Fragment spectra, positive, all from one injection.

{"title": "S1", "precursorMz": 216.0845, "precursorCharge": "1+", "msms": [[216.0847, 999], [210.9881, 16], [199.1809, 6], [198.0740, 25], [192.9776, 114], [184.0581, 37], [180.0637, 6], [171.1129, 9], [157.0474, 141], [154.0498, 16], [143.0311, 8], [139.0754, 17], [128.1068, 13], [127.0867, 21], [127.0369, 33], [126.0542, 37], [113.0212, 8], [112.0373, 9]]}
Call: Likely formula C7H15NO5 ([M+Na]+, ion C7H15NNaO5+). Likely class: Organooxygen compounds. (p = 0.99). RT = 0.7 min.
Assigned peaks: 112.0373 C3H7NNaO2+ | 113.0212 C3H6NaO3+ | 126.0542 C6H8NO2+ (CH7NaO3 lost) | 127.0369 C4H8NaO3+ (C3H7NO2 lost) | 143.0311 C4H8NaO4+ (C3H7NO lost) | 157.0474 C5H10NaO4+ (C2H5NO lost) | 184.0581 C6H11NNaO4+ (CH4O lost) | 198.0740 C7H13NNaO4+ (H2O lost) | 216.0847 C7H15NNaO5+ (precursor)

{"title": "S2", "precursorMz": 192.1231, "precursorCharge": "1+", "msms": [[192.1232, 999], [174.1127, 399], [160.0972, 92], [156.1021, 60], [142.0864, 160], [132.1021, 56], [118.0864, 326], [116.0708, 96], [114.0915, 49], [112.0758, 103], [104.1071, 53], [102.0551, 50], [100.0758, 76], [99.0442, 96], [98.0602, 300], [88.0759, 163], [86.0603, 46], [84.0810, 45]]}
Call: Likely formula C8H17NO4 ([M+H]+, ion C8H18NO4+). (p = 0.93). RT = 0.7 min.
Assigned peaks: 84.0810 C5H10N+ | 86.0603 C4H8NO+ | 88.0759 C4H10NO+ | 98.0602 C5H8NO+ (C3H10O3 lost) | 99.0442 C5H7O2+ (C3H11NO2 lost) | 100.0758 C5H10NO+ (C3H8O3 lost) | 102.0551 C4H8NO2+ (C4H10O2 lost) | 104.1071 C5H14NO+ (C3H4O3 lost) | 112.0758 C6H10NO+ (C2H8O3 lost) | 114.0915 C6H12NO+ (C2H6O3 lost) | 116.0708 C5H10NO2+ (C3H8O2 lost) | 118.0864 C5H12NO2+ (C3H6O2 lost) | 132.1021 C6H14NO2+ (C2H4O2 lost) | 142.0864 C7H12NO2+ (CH6O2 lost) | 156.1021 C8H14NO2+ (2 H2O lost) | 160.0972 C7H14NO3+ (CH4O lost) | 174.1127 C8H16NO3+ (H2O lost) | 192.1232 C8H18NO4+ (precursor)

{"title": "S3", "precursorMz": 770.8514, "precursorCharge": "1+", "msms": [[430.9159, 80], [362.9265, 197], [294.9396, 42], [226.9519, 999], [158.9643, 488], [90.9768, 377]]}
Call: Not annotated. RT = 0.8 min

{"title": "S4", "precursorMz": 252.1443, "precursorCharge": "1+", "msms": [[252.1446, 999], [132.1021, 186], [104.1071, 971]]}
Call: Tentative composition C10H22NO6+. (p = 0.80). RT = 0.8 min.
Assigned peaks: 104.1071 C5H14NO+ | 132.1021 C6H14NO2+ | 252.1446 C10H22NO6+ (precursor)

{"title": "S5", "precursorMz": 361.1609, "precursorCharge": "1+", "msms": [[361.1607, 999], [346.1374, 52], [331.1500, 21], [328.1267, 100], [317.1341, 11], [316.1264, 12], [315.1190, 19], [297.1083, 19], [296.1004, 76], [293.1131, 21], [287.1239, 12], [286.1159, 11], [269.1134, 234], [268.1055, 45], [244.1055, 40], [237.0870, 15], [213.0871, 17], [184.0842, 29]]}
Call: Likely formula C15H24N2O8 ([M+H]+, ion C15H25N2O8+). (p = 0.97). RT = 0.8 min.
Assigned peaks: 184.0842 C8H12N2O3+• | 213.0871 C9H13N2O4+ | 244.1055 C10H16N2O5+• | 268.1055 C12H16N2O5+• | 269.1134 C12H17N2O5+ (C3H8O3 lost) | 287.1239 C12H19N2O6+ (C3H6O2 lost) | 293.1131 C14H17N2O5+ (CH8O3 lost) | 296.1004 C13H16N2O6+• | 297.1083 C13H17N2O6+ (C2H8O2 lost) | 315.1190 C13H19N2O7+ (C2H6O lost) | 317.1341 C13H21N2O7+ (C2H4O lost) | 328.1267 C14H20N2O7+• | 331.1500 C14H23N2O7+ (CH2O lost) | 346.1374 C14H22N2O8+• | 361.1607 C15H25N2O8+ (precursor)

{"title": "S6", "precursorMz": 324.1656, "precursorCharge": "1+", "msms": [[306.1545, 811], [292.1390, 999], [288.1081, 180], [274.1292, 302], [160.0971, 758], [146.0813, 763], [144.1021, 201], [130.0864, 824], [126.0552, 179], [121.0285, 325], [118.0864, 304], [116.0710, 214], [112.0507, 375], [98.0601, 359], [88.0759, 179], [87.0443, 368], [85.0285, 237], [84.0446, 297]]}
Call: The ion is C13H26NO8+. Likely class: Organooxygen compounds. (p = 0.98). RT = 0.8 min.
Assigned peaks: 84.0446 C4H6NO+ | 85.0285 C4H5O2+ | 87.0443 C4H7O2+ | 88.0759 C4H10NO+ | 98.0601 C5H8NO+ | 116.0710 C5H10NO2+ | 118.0864 C5H12NO2+ | 121.0285 C7H5O2+ | 126.0552 C6H8NO2+ | 130.0864 C6H12NO2+ | 144.1021 C7H14NO2+ | 146.0813 C6H12NO3+ | 160.0971 C7H14NO3+ | 274.1292 C12H20NO6+ (CH6O2 lost) | 292.1390 C12H22NO7+ (CH4O lost) | 306.1545 C13H24NO7+ (H2O lost)

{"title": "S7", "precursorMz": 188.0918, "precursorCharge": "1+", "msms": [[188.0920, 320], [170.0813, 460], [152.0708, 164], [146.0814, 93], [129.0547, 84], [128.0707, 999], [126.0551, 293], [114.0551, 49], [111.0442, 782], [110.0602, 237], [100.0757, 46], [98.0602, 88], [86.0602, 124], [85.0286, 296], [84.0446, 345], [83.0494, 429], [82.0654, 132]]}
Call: The ion is C8H14NO4+. Likely class: Organooxygen compounds. (p = 1.00). RT = 0.8 min.
Assigned peaks: 82.0654 C5H8N+ | 83.0494 C5H7O+ | 84.0446 C4H6NO+ | 85.0286 C4H5O2+ | 86.0602 C4H8NO+ | 98.0602 C5H8NO+ (C3H6O3 lost) | 100.0757 C5H10NO+ (C3H4O3 lost) | 110.0602 C6H8NO+ (C2H6O3 lost) | 111.0442 C6H7O2+ (C2H7NO2 lost) | 114.0551 C5H8NO2+ (C3H6O2 lost) | 126.0551 C6H8NO2+ (C2H6O2 lost) | 128.0707 C6H10NO2+ (C2H4O2 lost) | 129.0547 C6H9O3+ (C2H5NO lost) | 146.0814 C6H12NO3+ (C2H2O lost) | 152.0708 C8H10NO2+ (2 H2O lost) | 170.0813 C8H12NO3+ (H2O lost) | 188.0920 C8H14NO4+ (precursor)

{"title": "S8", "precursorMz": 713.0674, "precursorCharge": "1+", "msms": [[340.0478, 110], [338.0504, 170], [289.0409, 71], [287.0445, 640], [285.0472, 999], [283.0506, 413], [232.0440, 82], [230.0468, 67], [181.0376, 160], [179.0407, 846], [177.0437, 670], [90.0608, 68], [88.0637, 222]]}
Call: No annotation. RT = 0.9 min

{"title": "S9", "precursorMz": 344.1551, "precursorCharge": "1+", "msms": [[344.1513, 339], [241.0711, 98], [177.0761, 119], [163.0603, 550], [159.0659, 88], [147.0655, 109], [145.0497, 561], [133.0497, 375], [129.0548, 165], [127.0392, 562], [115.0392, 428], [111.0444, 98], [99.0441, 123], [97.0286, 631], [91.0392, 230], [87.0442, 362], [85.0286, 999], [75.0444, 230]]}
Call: Likely formula C12H22O10 ([M+NH4]+, ion C12H26NO10+). (p = 0.97). RT = 0.9 min.
Assigned peaks: 75.0444 C3H7O2+ | 85.0286 C4H5O2+ | 87.0442 C4H7O2+ | 91.0392 C3H7O3+ | 97.0286 C5H5O2+ | 99.0441 C5H7O2+ | 111.0444 C6H7O2+ | 115.0392 C5H7O3+ | 127.0392 C6H7O3+ | 129.0548 C6H9O3+ | 133.0497 C5H9O4+ | 145.0497 C6H9O4+ | 147.0655 C6H11O4+ | 159.0659 C7H11O4+ | 163.0603 C6H11O5+ | 177.0761 C7H13O5+ | 241.0711 C11H13O6+

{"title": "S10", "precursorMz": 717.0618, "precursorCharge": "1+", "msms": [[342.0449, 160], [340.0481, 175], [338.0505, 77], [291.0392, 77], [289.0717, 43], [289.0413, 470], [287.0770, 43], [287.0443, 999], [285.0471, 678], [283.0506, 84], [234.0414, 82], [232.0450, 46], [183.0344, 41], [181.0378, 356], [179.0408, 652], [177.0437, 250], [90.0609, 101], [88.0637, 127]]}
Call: Unknown. RT = 0.9 min

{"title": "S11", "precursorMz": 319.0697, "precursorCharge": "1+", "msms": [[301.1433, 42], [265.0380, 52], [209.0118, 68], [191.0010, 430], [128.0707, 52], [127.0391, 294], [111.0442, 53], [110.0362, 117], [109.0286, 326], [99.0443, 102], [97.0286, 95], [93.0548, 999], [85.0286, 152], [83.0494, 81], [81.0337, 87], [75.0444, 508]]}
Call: Likely formula C9H18O10S ([M+H]+, ion C9H19O10S+). (p = 0.96). RT = 0.9 min.
Structure candidates for C9H18O10S [M+H]+, most likely first: 0.48 O=S(=O)(O)CC1OC(OCC(O)CO)C(O)C(O)C1O | 0.12 O=S(=O)(O)CC1OC(OC(CO)CO)C(O)C(O)C1O | 0.40 not listed
Assigned peaks: 75.0444 C3H7O2+ | 81.0337 C5H5O+ | 83.0494 C5H7O+ | 85.0286 C4H5O2+ | 93.0548 C3H9O3+ | 97.0286 C5H5O2+ | 99.0443 C5H7O2+ | 109.0286 C6H5O2+ | 110.0362 C6H6O2+• | 111.0442 C6H7O2+ | 127.0391 C6H7O3+ | 191.0010 C6H7O5S+ | 209.0118 C6H9O6S+ | 265.0380 C9H13O7S+ (3 H2O lost)

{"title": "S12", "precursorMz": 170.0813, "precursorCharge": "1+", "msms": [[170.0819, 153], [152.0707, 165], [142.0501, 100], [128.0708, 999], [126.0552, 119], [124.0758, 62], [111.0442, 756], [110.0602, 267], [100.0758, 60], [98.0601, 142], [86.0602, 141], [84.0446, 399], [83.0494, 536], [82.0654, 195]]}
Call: The ion is C8H12NO3+. (p = 1.00). RT = 0.9 min.
Assigned peaks: 82.0654 C5H8N+ (C3H4O3 lost) | 83.0494 C5H7O+ (C3H5NO2 lost) | 84.0446 C4H6NO+ (C4H6O2 lost) | 86.0602 C4H8NO+ (C4H4O2 lost) | 98.0601 C5H8NO+ (C3H4O2 lost) | 100.0758 C5H10NO+ (C3H2O2 lost) | 110.0602 C6H8NO+ (C2H4O2 lost) | 111.0442 C6H7O2+ (C2H5NO lost) | 124.0758 C7H10NO+ (CH2O2 lost) | 126.0552 C6H8NO2+ (C2H4O lost) | 128.0708 C6H10NO2+ (C2H2O lost) | 142.0501 C6H8NO3+ (C2H4 lost) | 152.0707 C8H10NO2+ (H2O lost) | 170.0819 C8H12NO3+ (precursor)

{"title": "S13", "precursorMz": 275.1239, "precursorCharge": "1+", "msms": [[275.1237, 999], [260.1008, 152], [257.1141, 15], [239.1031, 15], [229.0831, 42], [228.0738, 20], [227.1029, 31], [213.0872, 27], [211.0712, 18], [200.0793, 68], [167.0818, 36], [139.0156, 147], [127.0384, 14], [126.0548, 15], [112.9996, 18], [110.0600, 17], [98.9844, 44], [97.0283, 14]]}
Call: Likely formula C11H18N2O6 ([M+H]+, ion C11H19N2O6+). Likely class: Carboxylic acids and derivatives. (p = 0.97). RT = 0.9 min.
Assigned peaks: 97.0283 C5H5O2+ | 110.0600 C6H8NO+ | 126.0548 C6H8NO2+ | 127.0384 C6H7O3+ | 167.0818 C8H11N2O2+ | 200.0793 C8H12N2O4+• | 211.0712 C9H11N2O4+ (C2H8O2 lost) | 213.0872 C9H13N2O4+ (C2H6O2 lost) | 227.1029 C10H15N2O4+ (CH4O2 lost) | 228.0738 C9H12N2O5+• | 229.0831 C9H13N2O5+ (C2H6O lost) | 239.1031 C11H15N2O4+ (2 H2O lost) | 257.1141 C11H17N2O5+ (H2O lost) | 260.1008 C10H16N2O6+• | 275.1237 C11H19N2O6+ (precursor)

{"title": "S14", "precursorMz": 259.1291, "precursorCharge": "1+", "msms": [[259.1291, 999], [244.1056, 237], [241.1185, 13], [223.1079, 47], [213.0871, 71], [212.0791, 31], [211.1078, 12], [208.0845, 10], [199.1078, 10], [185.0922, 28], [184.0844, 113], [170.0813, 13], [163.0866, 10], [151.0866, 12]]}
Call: Likely formula C11H18N2O5 ([M+H]+, ion C11H19N2O5+). (p = 1.00). RT = 1.0 min.
Structure candidates for C11H18N2O5 [M+H]+, most likely first: 0.29 aplysiapalythine C, CN=C1CC(O)(CO)CC(NCC(=O)O)=C1OC | 0.06 COC1=C(NC=C(O)CO)CC(O)(CO)CC1=N (in silico) | 0.65 not listed
Assigned peaks: 151.0866 C8H11N2O+ | 163.0866 C9H11N2O+ (C2H8O4 lost) | 170.0813 C8H12NO3+ (C3H7NO2 lost) | 184.0844 C8H12N2O3+• | 185.0922 C8H13N2O3+ (C3H6O2 lost) | 199.1078 C9H15N2O3+ (C2H4O2 lost) | 211.1078 C10H15N2O3+ (CH4O2 lost) | 212.0791 C9H12N2O4+• | 213.0871 C9H13N2O4+ (C2H6O lost) | 223.1079 C11H15N2O3+ (2 H2O lost) | 241.1185 C11H17N2O4+ (H2O lost) | 244.1056 C10H16N2O5+• | 259.1291 C11H19N2O5+ (precursor)

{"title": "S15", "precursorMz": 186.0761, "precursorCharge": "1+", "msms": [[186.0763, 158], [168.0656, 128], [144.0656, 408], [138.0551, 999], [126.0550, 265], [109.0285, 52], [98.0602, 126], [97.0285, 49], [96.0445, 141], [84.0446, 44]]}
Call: The ion is C8H12NO4+. May be an in-source fragment. (p = 1.00). RT = 1.0 min.
Assigned peaks: 84.0446 C4H6NO+ | 96.0445 C5H6NO+ (C3H6O3 lost) | 97.0285 C5H5O2+ (C3H7NO2 lost) | 98.0602 C5H8NO+ (C3H4O3 lost) | 109.0285 C6H5O2+ (C2H7NO2 lost) | 126.0550 C6H8NO2+ (C2H4O2 lost) | 138.0551 C7H8NO2+ (CH4O2 lost) | 144.0656 C6H10NO3+ (C2H2O lost) | 168.0656 C8H10NO3+ (H2O lost) | 186.0763 C8H12NO4+ (precursor)

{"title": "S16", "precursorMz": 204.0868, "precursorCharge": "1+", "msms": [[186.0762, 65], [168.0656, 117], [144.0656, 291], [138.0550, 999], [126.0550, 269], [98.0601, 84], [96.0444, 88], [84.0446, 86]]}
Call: The ion is C8H14NO5+. May be an in-source fragment. (p = 1.00). RT = 1.0 min.
Assigned peaks: 84.0446 C4H6NO+ | 96.0444 C5H6NO+ | 98.0601 C5H8NO+ | 126.0550 C6H8NO2+ (C2H6O3 lost) | 138.0550 C7H8NO2+ (CH6O3 lost) | 144.0656 C6H10NO3+ (C2H4O2 lost) | 168.0656 C8H10NO3+ (2 H2O lost) | 186.0762 C8H12NO4+ (H2O lost)

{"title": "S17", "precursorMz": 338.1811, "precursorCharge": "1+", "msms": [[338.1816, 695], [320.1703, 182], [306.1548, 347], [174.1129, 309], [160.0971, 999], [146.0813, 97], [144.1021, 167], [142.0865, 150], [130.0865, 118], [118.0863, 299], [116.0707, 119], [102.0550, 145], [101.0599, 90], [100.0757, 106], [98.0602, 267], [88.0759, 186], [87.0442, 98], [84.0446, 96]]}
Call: The ion is C14H28NO8+. (p = 0.99). RT = 1.0 min.
Assigned peaks: 84.0446 C4H6NO+ | 87.0442 C4H7O2+ | 88.0759 C4H10NO+ | 98.0602 C5H8NO+ | 100.0757 C5H10NO+ | 101.0599 C5H9O2+ | 102.0550 C4H8NO2+ | 116.0707 C5H10NO2+ | 118.0863 C5H12NO2+ | 130.0865 C6H12NO2+ | 142.0865 C7H12NO2+ | 144.1021 C7H14NO2+ | 146.0813 C6H12NO3+ | 160.0971 C7H14NO3+ | 174.1129 C8H16NO3+ | 306.1548 C13H24NO7+ (CH4O lost) | 320.1703 C14H26NO7+ (H2O lost) | 338.1816 C14H28NO8+ (precursor)

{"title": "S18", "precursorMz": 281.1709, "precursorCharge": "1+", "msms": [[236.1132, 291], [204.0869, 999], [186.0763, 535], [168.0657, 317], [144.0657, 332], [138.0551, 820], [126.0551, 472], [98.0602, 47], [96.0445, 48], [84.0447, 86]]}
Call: Likely formula C11H21NO6 ([M+NH4]+, ion C11H25N2O6+). (p = 0.93). RT = 1.0 min.
Structure candidates for C11H21NO6 [M+NH4]+, most likely first: 0.41 CC(=O)NC1C(OC(C)C)OC(CO)C(O)C1O | 0.26 CCCOC1OC(CO)C(O)C(O)C1NC(C)=O | 0.33 not listed
Assigned peaks: 84.0447 C4H6NO+ | 96.0445 C5H6NO+ | 98.0602 C5H8NO+ | 126.0551 C6H8NO2+ | 138.0551 C7H8NO2+ | 144.0657 C6H10NO3+ | 168.0657 C8H10NO3+ | 186.0763 C8H12NO4+ (C3H13NO2 lost) | 204.0869 C8H14NO5+ (C3H11NO lost) | 236.1132 C9H18NO6+ (C2H7N lost)

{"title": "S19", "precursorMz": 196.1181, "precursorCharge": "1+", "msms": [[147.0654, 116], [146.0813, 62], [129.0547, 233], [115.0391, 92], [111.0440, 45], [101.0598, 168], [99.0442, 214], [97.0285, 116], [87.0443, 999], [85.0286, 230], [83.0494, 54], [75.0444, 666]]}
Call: The ion is C7H18NO5+. (p = 1.00). RT = 1.1 min.
Assigned peaks: 75.0444 C3H7O2+ | 83.0494 C5H7O+ | 85.0286 C4H5O2+ | 87.0443 C4H7O2+ | 97.0285 C5H5O2+ (C2H13NO3 lost) | 99.0442 C5H7O2+ (C2H11NO3 lost) | 101.0598 C5H9O2+ (C2H9NO3 lost) | 111.0440 C6H7O2+ (CH11NO3 lost) | 115.0391 C5H7O3+ (C2H11NO2 lost) | 129.0547 C6H9O3+ (CH9NO2 lost) | 147.0654 C6H11O4+ (CH7NO lost)

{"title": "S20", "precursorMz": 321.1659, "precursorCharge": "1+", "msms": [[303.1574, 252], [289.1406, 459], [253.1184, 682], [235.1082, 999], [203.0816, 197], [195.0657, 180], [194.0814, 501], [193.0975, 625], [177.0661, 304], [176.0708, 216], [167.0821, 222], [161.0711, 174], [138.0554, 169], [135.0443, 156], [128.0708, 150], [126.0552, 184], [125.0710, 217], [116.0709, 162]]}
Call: Likely formula C13H24N2O7 ([M+H]+, ion C13H25N2O7+). (p = 0.90). RT = 1.1 min.
Assigned peaks: 116.0709 C5H10NO2+ | 125.0710 C6H9N2O+ | 126.0552 C6H8NO2+ | 128.0708 C6H10NO2+ | 135.0443 C8H7O2+ | 138.0554 C7H8NO2+ | 161.0711 C9H9N2O+ | 167.0821 C8H11N2O2+ | 176.0708 C10H10NO2+ | 193.0975 C10H13N2O2+ | 194.0814 C10H12NO3+ | 195.0657 C10H11O4+ | 203.0816 C11H11N2O2+ | 235.1082 C12H15N2O3+ (CH10O4 lost) | 253.1184 C12H17N2O4+ (CH8O3 lost) | 289.1406 C12H21N2O6+ (CH4O lost)

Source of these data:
MS platform: Q Exactive
Preparation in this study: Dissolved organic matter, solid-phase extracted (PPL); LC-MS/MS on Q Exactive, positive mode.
Study design: Dissolved organic matter samples were analysed by LC-MS/MS as part of an inter-laboratory comparison. Sample types appear to be A, M and mixtures of A with M at different proportions, with triplicate runs.
Run details: method: Q Exactive, positive mode, MS2; material: dissolved organic matter
Title: DOM Interlab-LCMS Lab1
Accession: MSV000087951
